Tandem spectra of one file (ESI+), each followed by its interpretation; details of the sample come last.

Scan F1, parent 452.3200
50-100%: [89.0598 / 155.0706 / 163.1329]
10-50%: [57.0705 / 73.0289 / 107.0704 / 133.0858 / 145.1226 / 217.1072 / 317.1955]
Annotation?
Bis[2-(2-butoxyethoxy)ethyl] hexandioate, CCCCOCCOCCOC(=O)CCCCC(=O)OCCOCCOCCCC or a close isomer (C22H42O8, [M+NH4]+). Estimated probability 0.90. Observed at 5.6 min.
Structure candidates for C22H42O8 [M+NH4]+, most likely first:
- Bis[2-(2-butoxyethoxy)ethyl] hexandioate, CCCCOCCOCCOC(=O)CCCCC(=O)OCCOCCOCCCC, p=0.35
- none of these, p=0.65
Fragment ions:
- m/z 217.1072 C10H17O5+
- m/z 163.1329 C8H19O3+
- m/z 155.0706 C8H11O3+
- m/z 145.1226 C8H17O2+
- m/z 133.0858 C6H13O3+
- m/z 107.0704 C4H11O3+
- m/z 89.0598 C4H9O2+
- m/z 73.0289 C3H5O2+
- m/z 57.0705 C4H9+

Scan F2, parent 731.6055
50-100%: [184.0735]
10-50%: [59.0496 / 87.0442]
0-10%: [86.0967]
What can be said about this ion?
Lipid: SM 36:1;O2 (C41H83N2O6P, [M+H]+). Observed at 4.5 min.
Fragment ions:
- m/z 184.0735 C5H15NO4P+
- m/z 87.0442 C4H7O2+
- m/z 86.0967 C5H12N+
- m/z 59.0496 C3H7O+

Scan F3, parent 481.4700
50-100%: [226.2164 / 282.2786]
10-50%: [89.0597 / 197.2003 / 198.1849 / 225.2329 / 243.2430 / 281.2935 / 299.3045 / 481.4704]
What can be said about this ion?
C30H61N2O2+; most likely C30H60N2O2 as [M+H]+. No structure assigned. Estimated probability 0.94. Observed at 6.3 min.
Structure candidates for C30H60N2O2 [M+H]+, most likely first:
- CCCCCCCCCCCCCCCC(=O)NCCNC(=O)CCCCCCCCCCC (in silico), p=0.18
- none of these, p=0.82
Fragment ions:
- m/z 481.4704 C30H61N2O2+ (precursor)
- m/z 299.3045 C18H39N2O+ (C12H22O lost)
- m/z 282.2786 C18H36NO+ (C12H25NO lost)
- m/z 281.2935 C18H37N2+
- m/z 243.2430 C14H31N2O+
- m/z 226.2164 C14H28NO+
- m/z 225.2329 C14H29N2+
- m/z 198.1849 C12H24NO+
- m/z 197.2003 C12H25N2+

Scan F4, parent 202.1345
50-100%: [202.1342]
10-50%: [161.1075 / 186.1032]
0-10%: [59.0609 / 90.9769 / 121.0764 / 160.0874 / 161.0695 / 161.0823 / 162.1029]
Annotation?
The ion is C12H16N3+. Estimated probability 0.95. Observed at 7.1 min.
Fragment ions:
- m/z 202.1342 C12H16N3+ (precursor)
- m/z 186.1032 C11H12N3+ (CH4 lost)
- m/z 162.1029 C9H12N3+ (C3H4 lost)
- m/z 161.1075 C10H13N2+ (C2H3N lost)
- m/z 160.0874 C9H10N3+ (C3H6 lost)
- m/z 121.0764 C7H9N2+ (C5H7N lost)
- m/z 59.0609 C2H7N2+ (C10H9N lost)

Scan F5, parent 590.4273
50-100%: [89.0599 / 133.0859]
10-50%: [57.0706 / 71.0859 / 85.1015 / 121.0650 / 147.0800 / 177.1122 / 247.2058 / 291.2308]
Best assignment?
C31H60NO9+; most likely C31H56O9 as [M+NH4]+. No structure assigned. Estimated probability 0.97. Observed at 4.5 min.
Structure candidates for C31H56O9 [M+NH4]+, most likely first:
- CCCCCCCCCc1ccc(OCCOCCOCCOCCOCCOCCOCCOCCO)cc1, p=0.42
- CCCCCCC(C)(C)c1ccc(OCCOCCOCCOCCOCCOCCOCCOCCO)cc1, p=0.07
- CCC(C)CCC(CC)c1ccc(OCCOCCOCCOCCOCCOCCOCCOCCO)cc1, p=0.03
- none of these, p=0.48
Fragment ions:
- m/z 291.2308 C19H31O2+
- m/z 247.2058 C17H27O+
- m/z 147.0800 C10H11O+
- m/z 121.0650 C8H9O+
- m/z 85.1015 C6H13+
- m/z 71.0859 C5H11+
- m/z 57.0706 C4H9+

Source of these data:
Instrument: Q Exactive
Method: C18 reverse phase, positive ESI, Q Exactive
Run type: blank
Repository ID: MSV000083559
